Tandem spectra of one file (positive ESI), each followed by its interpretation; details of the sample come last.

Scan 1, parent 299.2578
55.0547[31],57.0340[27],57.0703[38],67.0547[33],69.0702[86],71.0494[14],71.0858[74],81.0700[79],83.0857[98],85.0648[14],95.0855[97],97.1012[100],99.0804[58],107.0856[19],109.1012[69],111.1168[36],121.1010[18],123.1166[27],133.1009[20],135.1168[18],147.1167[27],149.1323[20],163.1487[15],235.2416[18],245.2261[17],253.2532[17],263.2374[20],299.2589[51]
Ion formula C18H35O3+; adduct and structure open. Estimated probability 1.00. Retention 7.0 min.

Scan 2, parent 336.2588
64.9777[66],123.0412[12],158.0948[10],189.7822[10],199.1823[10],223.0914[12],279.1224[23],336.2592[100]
No annotation. Retention 8.1 min.

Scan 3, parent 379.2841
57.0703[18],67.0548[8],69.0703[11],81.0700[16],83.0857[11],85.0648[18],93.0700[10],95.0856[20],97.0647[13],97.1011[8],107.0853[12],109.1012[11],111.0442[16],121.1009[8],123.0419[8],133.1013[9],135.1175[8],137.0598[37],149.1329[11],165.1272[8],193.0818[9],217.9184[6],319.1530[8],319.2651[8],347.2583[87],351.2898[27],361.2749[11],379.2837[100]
Ion formula C23H39O4+; adduct and structure open. Estimated probability 0.99. Retention 7.4 min.

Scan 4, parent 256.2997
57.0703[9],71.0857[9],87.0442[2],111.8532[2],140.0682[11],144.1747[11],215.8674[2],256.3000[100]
Ion formula C17H38N+; adduct and structure open. Likely class: Organonitrogen compounds. Estimated probability 1.00. Retention 11.9 min.

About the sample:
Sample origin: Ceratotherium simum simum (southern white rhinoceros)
MS platform: Q Exactive
Health: healthy
Sex: female
Setting: zoo
Method: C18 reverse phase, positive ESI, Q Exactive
Latitude and longitude as deposited: 32.88 N, 117.23 W
Material: feces
Extract: methanol-water (1:1)
Project: SD Zoo - Rhino fecal samples 2019
Tags: Rhino, fecal
MassIVE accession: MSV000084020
